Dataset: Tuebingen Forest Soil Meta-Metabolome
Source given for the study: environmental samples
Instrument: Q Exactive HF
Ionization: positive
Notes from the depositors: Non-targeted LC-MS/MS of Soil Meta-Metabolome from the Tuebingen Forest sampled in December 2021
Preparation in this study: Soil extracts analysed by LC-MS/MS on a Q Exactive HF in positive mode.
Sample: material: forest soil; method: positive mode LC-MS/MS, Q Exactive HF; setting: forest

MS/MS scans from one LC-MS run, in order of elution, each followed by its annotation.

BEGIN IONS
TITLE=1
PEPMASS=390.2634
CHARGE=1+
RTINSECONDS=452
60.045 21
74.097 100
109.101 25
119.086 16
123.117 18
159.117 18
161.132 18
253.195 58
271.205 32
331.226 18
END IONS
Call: Composition C23H36NO4+; not identified further.
Fragment ions: 331.226 C21H31O3+ (C2H5NO lost); 271.205 C19H27O+; 253.195 C19H25+; 119.086 C9H11+; 109.101 C8H13+; 74.097 C4H12N+; 60.045 C2H6NO+

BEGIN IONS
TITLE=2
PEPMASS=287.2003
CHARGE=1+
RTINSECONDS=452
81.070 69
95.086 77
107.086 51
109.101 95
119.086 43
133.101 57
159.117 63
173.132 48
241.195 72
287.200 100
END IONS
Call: Composition C19H27O2+; not identified further.
Fragment ions: 287.200 C19H27O2+ (precursor); 241.195 C18H25+ (CH2O2 lost); 119.086 C9H11+; 109.101 C8H13+; 107.086 C8H11+; 95.086 C7H11+; 81.070 C6H9+

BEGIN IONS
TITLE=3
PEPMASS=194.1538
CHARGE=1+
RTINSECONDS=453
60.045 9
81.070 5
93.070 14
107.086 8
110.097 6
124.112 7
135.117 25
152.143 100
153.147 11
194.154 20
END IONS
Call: Composition C12H20NO+; not identified further.
Fragment ions: 194.154 C12H20NO+ (precursor); 152.143 C10H18N+ (C2H2O lost); 124.112 C8H14N+ (C4H6O lost); 110.097 C7H12N+ (C5H8O lost); 107.086 C8H11+ (C4H9NO lost); 93.070 C7H9+; 81.070 C6H9+; 60.045 C2H6NO+

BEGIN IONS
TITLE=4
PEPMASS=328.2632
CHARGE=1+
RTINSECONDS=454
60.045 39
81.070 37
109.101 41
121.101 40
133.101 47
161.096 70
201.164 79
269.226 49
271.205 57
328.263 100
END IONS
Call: Composition C22H34NO+; not identified further. This ion alone may not settle the call.
Fragment ions: 328.263 C22H34NO+ (precursor); 271.205 C19H27O+ (C3H7N lost); 269.226 C20H29+ (C2H5NO lost); 201.164 C15H21+; 161.096 C11H13O+; 109.101 C8H13+; 81.070 C6H9+; 60.045 C2H6NO+

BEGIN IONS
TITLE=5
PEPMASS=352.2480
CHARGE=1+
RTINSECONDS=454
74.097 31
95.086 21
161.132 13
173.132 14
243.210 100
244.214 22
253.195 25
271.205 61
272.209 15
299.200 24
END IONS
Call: Composition C20H34NO4+; not identified further.
Fragment ions: 299.200 C20H27O2+ (2 H2O + NH3 lost); 271.205 C19H27O+ (CH7NO3 lost); 253.195 C19H25+ (CH9NO4 lost); 243.210 C18H27+; 95.086 C7H11+

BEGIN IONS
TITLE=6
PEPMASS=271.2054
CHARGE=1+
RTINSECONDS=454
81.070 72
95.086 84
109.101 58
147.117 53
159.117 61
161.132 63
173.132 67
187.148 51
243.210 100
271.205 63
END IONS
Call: Composition C19H27O+; not identified further. Likely class: Steroids and steroid derivatives.
Fragment ions: 271.205 C19H27O+ (precursor); 243.210 C18H27+ (CO lost); 187.148 C14H19+ (C5H8O lost); 109.101 C8H13+; 95.086 C7H11+; 81.070 C6H9+

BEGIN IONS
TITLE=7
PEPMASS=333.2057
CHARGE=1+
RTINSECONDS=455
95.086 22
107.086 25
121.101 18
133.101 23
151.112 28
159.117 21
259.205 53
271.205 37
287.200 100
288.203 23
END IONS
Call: C20H29O4+; most likely C20H28O4 as [M+H]+. No structure assigned.
Possible structures for C20H28O4 [M+H]+ (probability): Gibberellin A12, C=C1CC23CC1CCC2C1(C)CCCC(C)(C(=O)O)C1C3C(=O)O (32%); not listed (68%)
Fragment ions: 287.200 C19H27O2+ (CH2O2 lost); 271.205 C19H27O+ (CH2O3 lost); 259.205 C18H27O+ (C2H2O3 lost); 151.112 C10H15O+; 107.086 C8H11+; 95.086 C7H11+

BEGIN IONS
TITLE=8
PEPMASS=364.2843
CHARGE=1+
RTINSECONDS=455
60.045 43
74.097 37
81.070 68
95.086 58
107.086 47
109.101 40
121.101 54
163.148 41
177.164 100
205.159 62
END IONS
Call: Composition C22H38NO3+; not identified further.
Fragment ions: 205.159 C14H21O+; 177.164 C13H21+; 163.148 C12H19+; 109.101 C8H13+; 107.086 C8H11+; 95.086 C7H11+; 81.070 C6H9+; 74.097 C4H12N+; 60.045 C2H6NO+

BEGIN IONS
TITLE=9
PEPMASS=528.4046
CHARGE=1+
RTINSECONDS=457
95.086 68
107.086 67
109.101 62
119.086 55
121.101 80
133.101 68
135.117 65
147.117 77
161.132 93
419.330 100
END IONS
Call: Composition C33H54NO4+; not identified further.
Fragment ions: 419.330 C30H43O+; 119.086 C9H11+; 109.101 C8H13+; 107.086 C8H11+; 95.086 C7H11+

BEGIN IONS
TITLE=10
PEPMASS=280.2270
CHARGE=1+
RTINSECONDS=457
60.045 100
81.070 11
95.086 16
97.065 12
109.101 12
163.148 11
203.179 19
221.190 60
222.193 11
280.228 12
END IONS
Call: Composition C17H30NO2+; not identified further.
Fragment ions: 280.228 C17H30NO2+ (precursor); 221.190 C15H25O+ (C2H5NO lost); 203.179 C15H23+ (C2H7NO2 lost); 163.148 C12H19+; 109.101 C8H13+; 97.065 C6H9O+; 95.086 C7H11+; 81.070 C6H9+; 60.045 C2H6NO+

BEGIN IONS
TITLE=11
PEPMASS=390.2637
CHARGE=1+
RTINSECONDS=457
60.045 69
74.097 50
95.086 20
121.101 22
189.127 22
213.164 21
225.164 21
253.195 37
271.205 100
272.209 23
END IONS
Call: Composition C23H36NO4+; not identified further.
Fragment ions: 271.205 C19H27O+; 253.195 C19H25+; 225.164 C17H21+; 213.164 C16H21+; 189.127 C13H17O+; 95.086 C7H11+

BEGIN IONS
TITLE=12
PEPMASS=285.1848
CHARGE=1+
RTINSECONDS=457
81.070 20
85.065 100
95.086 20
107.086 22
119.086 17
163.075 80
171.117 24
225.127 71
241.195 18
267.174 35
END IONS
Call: Composition C19H25O2+; not identified further.
Fragment ions: 267.174 C19H23O+ (H2O lost); 241.195 C18H25+ (CO2 lost); 225.127 C16H17O+ (C3H8O lost); 163.075 C10H11O2+; 119.086 C9H11+; 107.086 C8H11+; 95.086 C7H11+; 85.065 C5H9O+; 81.070 C6H9+

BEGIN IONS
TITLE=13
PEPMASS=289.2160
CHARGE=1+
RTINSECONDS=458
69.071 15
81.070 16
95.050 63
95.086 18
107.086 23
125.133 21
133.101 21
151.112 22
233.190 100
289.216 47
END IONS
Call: Composition C19H29O2+; not identified further.
Fragment ions: 289.216 C19H29O2+ (precursor); 233.190 C16H25O+ (C3H4O lost); 151.112 C10H15O+; 125.133 C9H17+; 107.086 C8H11+; 95.086 C7H11+; 95.050 C6H7O+; 81.070 C6H9+; 69.071 C5H9+

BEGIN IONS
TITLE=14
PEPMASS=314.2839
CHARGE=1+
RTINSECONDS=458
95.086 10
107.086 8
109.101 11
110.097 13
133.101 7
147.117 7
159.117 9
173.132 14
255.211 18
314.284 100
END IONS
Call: Tentative composition C22H36N+. This ion alone may not settle the call.
Fragment ions: 314.284 C22H36N+ (precursor); 255.211 C19H27+ (C3H9N lost); 110.097 C7H12N+; 109.101 C8H13+; 107.086 C8H11+; 95.086 C7H11+

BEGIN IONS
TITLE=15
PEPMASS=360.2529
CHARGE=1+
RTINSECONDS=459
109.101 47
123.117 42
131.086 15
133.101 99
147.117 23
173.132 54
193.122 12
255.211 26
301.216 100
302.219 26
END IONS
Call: Composition C22H34NO3+; not identified further.
Fragment ions: 301.216 C20H29O2+ (C2H5NO lost); 255.211 C19H27+; 193.122 C12H17O2+; 109.101 C8H13+

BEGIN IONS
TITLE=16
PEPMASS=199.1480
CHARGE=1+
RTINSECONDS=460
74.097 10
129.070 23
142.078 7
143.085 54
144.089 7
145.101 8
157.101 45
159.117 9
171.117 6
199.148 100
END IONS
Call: Composition C15H19+; not identified further.
Fragment ions: 199.148 C15H19+ (precursor); 143.085 C11H11+ (C4H8 lost); 142.078 C11H10+•; 129.070 C10H9+ (C5H10 lost)

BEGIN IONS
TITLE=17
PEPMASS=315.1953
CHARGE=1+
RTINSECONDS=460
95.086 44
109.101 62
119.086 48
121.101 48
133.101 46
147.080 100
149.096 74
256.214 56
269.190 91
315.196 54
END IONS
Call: Composition C20H27O3+; not identified further.
Fragment ions: 315.196 C20H27O3+ (precursor); 269.190 C19H25O+ (CH2O2 lost); 149.096 C10H13O+; 147.080 C10H11O+; 119.086 C9H11+; 109.101 C8H13+; 95.086 C7H11+

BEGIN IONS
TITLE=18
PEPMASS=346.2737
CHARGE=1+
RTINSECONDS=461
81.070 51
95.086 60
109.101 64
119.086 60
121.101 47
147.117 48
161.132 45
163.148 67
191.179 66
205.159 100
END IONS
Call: Composition C22H36NO2+; not identified further.
Fragment ions: 205.159 C14H21O+; 191.179 C14H23+; 163.148 C12H19+; 119.086 C9H11+; 109.101 C8H13+; 95.086 C7H11+; 81.070 C6H9+

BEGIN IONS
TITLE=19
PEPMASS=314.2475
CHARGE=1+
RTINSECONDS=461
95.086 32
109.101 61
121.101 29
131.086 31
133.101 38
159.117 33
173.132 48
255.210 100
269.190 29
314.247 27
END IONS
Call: Composition C21H32NO+; not identified further.
Fragment ions: 314.247 C21H32NO+ (precursor); 269.190 C19H25O+ (C2H7N lost); 255.210 C19H27+ (C2H5NO lost); 109.101 C8H13+; 95.086 C7H11+

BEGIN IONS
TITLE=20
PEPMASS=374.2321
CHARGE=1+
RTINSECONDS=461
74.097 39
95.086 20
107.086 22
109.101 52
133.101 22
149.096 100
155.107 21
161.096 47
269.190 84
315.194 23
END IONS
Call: Composition C22H32NO4+; not identified further.
Fragment ions: 269.190 C19H25O+; 161.096 C11H13O+; 155.107 C9H15O2+; 149.096 C10H13O+; 109.101 C8H13+; 107.086 C8H11+; 95.086 C7H11+; 74.097 C4H12N+
